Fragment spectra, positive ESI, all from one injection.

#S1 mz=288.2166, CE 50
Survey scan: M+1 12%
strong (>30%): 85.0285 [C4H5O2+]
medium (5-30%): 52.0099 57.0700 [C4H9+] 106.0868 [C4H12NO2+ (C11H18O2 lost)] 119.1598 152.8923
-> Composition C15H30NO4+; not identified further. Confidence 1.00. Retention 1.5 min.

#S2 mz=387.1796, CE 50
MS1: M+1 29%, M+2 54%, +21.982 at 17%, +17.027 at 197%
strong (>30%): 105.0698 [C8H9+]
weak (<5%): 51.0143 72.0984 79.0543 [C6H7+] 123.9220 175.0162
-> Composition C22H27O6+; not identified further. Confidence 0.98. Retention 0.8 min.
Ranked candidates for C22H26O6 [M+H]+: Cc1ccc(C2OC3COC(c4ccc(C)cc4)OC3C(C(O)CO)O2)cc1, p=0.41; Cc1ccc(Cc2cc3c(cc2C)COC32OC(CO)C(O)C(O)C2O)cc1, p=0.04; something else, p=0.55

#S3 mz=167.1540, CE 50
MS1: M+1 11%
strong (>30%): 167.1541 [precursor]
medium (5-30%): 139.1223 [C8H15N2+ (C2H4 lost)]
weak (<5%): 53.9901 70.0652 [C4H8N+ (C6H11N lost)] 98.0963 [C6H12N+ (C4H7N lost)] 111.0920 [C6H11N2+ (C4H8 lost)] 126.1274 [C8H16N+ (C2H3N lost)] 138.1162
-> Composition C10H19N2+; not identified further. Confidence 1.00. Retention 0.4 min.

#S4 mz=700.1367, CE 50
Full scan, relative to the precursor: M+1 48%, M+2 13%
strong (>30%): 349.2816 498.1481 499.1607 539.3413 558.1724 566.3721 610.1465 [C26H26F2N3O12+ (H4ClFO2 lost)] 617.1808
-> Level 4: C26H29ClF3N3O14 | [M+H]+. Retention 1.5 min.

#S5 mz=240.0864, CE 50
strong (>30%): 59.0493 [C3H7O+ (C8H7NO4 lost)] 138.0913 [C8H12NO+ (C3H2O4 lost)] 142.8324 152.0703 [C8H10NO2+ (C3H4O3 lost)] 166.0503 [C8H8NO3+ (C3H6O2 lost)] 180.0645 [C9H10NO3+ (C2H4O2 lost)]
-> Composition C11H14NO5+; not identified further. Confidence 0.90. Retention 0.9 min.

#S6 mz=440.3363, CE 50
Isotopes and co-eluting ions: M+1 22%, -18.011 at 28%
strong (>30%): 81.0697 [C6H9+] 85.0286 [C4H5O2+] 217.9038
-> Composition C25H46NO5+; not identified further. Confidence 0.96. Retention 1.5 min.

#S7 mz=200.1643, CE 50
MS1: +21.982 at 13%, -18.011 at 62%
strong (>30%): 55.0546 [C4H7+ (C7H15NO2 lost)] 81.0703 [C6H9+ (C5H13NO2 lost)] 123.0361 139.9523
-> Composition C11H22NO2+; not identified further. Confidence 0.96. Retention 0.9 min.

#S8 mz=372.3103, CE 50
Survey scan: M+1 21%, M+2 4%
strong (>30%): 85.0283 [C4H5O2+]
medium (5-30%): 60.0808 [C3H10N+] 372.3099 [precursor]
weak (<5%): 89.0599
-> Composition C21H42NO4+; not identified further. Confidence 0.97. Retention 1.4 min.

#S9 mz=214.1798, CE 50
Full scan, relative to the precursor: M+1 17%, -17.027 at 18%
strong (>30%): 81.0702 [C6H9+ (C6H15NO2 lost)] 95.0856 [C7H11+ (C5H13NO2 lost)] 177.0261 182.0823
-> Composition C12H24NO2+; not identified further. Confidence 1.00. Retention 0.8 min.

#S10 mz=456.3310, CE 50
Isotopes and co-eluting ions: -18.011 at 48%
strong (>30%): 54.0767 55.0206 69.9957 79.9001 85.0286 [C4H5O2+] 144.1013 [C7H14NO2+] 302.0120 377.7422 417.6563
-> CAR 18:2;O2, C25H45NO6, [M+H]+; acylcarnitine by its class-specific fragments. Retention 1.5 min.

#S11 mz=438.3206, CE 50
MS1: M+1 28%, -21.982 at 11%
strong (>30%): 85.0283 [C4H5O2+]
medium (5-30%): 56.9051 60.0808 [C3H10N+] 67.0542 [C5H7+] 81.0699 [C6H9+] 86.0969 [C5H12N+] 89.0597 91.0543 [C7H7+] 93.0699 [C7H9+] 103.1165 104.1068 [C5H14NO+] 120.9222 125.0005 146.8637 183.1230 184.0736 [C9H12O4+•] 288.2902 [C17H38NO2+ (C8H6O3 lost)] 438.3160 [precursor]
-> Level 3: CAR 18:3;O | C25H43NO5 | [M+H]+. Only the carbons, unsaturation and extra oxygens of the chain are known. Retention 0.9 min.

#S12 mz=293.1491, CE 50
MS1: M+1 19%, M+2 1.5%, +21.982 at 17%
strong (>30%): 148.0392 [C8H6NO2+ (C7H15NO2 lost)]
medium (5-30%): 58.0652 [C3H8N+] 60.0808 [C3H10N+] 150.8751 166.8209 174.0548 [C10H8NO2+ (C5H13NO2 lost)] 185.9016 234.0768 [C12H12NO4+ (C3H9N lost)] 293.1509 [precursor]
-> Composition C15H21N2O4+; not identified further. Confidence 0.98. Retention 1.0 min.

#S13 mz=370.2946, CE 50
strong (>30%): 85.0283 [C4H5O2+]
medium (5-30%): 60.0809 [C3H10N+] 72.0629 89.0597 137.9274 152.8352 181.8354 370.2945 [precursor]
weak (<5%): 197.2085
-> Composition C21H40NO4+; not identified further. Confidence 0.99. Retention 0.9 min.

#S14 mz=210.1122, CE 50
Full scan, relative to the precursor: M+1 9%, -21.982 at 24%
strong (>30%): 135.0684 [C8H9NO+•] 178.0865 [C10H12NO2+ (CH4O lost)]
medium (5-30%): 92.0632 148.0760 [C9H10NO+ (C2H6O2 lost)]
-> Composition C11H16NO3+; not identified further. Confidence 0.98. Retention 0.8 min.

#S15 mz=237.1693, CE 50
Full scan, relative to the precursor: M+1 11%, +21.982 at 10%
strong (>30%): 59.0491 [C3H7O+ (C8H18O4 lost)]
medium (5-30%): 56.9827 87.0441 [C4H7O2+ (C7H18O3 lost)] 94.1088 103.0752 [C5H11O2+ (C6H14O3 lost)]
-> C11H25O5+; most likely C11H24O5 as [M+H]+. No structure assigned. Likely class: Organooxygen compounds. Confidence 0.96. Retention 0.9 min.

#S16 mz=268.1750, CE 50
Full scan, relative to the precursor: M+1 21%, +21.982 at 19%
strong (>30%): 87.0441 [C4H7O2+ (C7H19NO4 lost)] 89.0600 [C4H9O2+ (C7H17NO4 lost)] 102.9952 251.9668
-> Composition C11H26NO6+; not identified further. Confidence 0.93. Retention 0.9 min.
Ranked candidates for C11H22O6 [M+NH4]+: 2,3,4,5,6-pentamethoxyhexanal, COCC(OC)C(OC)C(OC)C(C=O)OC, p=0.15; something else, p=0.85

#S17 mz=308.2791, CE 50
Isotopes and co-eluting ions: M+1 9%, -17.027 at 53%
strong (>30%): 57.0697 [C4H9+] 89.0597 98.9586 101.0598 [C5H9O2+] 248.2364
-> Composition C16H38NO4+; not identified further. Another ion of the same compound would help confirm this. Confidence 0.97. Retention 0.8 min.

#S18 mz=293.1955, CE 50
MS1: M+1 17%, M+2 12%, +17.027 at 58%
strong (>30%): 101.0595 [C5H9O2+ (C9H20O4 lost)]
medium (5-30%): 96.0297 197.1526 [C12H21O2+ (C2H8O4 lost)] 281.3137
-> Composition C14H29O6+; not identified further. Confidence 0.98. Retention 0.8 min.

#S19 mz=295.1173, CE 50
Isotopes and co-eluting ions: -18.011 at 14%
strong (>30%): 133.0645 [C9H9O+ (C6H10O5 lost)]
medium (5-30%): 57.0700 [C4H9+] 94.8834 97.0284 [C5H5O2+ (C10H14O4 lost)] 105.0703 [C8H9+ (C7H10O6 lost)] 172.0701
-> Composition C15H19O6+; not identified further. Confidence 1.00. Retention 0.8 min.

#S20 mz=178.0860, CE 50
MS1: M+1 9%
strong (>30%): 135.0683 [C8H9NO+•] 148.0756 [C9H10NO+ (CH2O lost)] 178.0865 [precursor]
medium (5-30%): 44.9971 [CHO2+ (C9H11N lost)] 91.0542 [C7H7+ (C3H5NO2 lost)] 105.0340 [C7H5O+ (C3H7NO lost)] 106.0654 [C7H8N+ (C3H4O2 lost)] 107.0729 [C7H9N+•] 118.0655 [C8H8N+ (C2H4O2 lost)] 125.9702 134.0607 [C8H8NO+ (C2H4O lost)]
-> Composition C10H12NO2+; not identified further. Confidence 0.99. Retention 0.8 min.

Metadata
Sample origin: Homo sapiens (uninfected)
MS platform: Thermo Orbitrap Exploris 240
Health: uninfected
Time: 8 h
Treatment: vehicle (DMSO)
Material: red blood cells
This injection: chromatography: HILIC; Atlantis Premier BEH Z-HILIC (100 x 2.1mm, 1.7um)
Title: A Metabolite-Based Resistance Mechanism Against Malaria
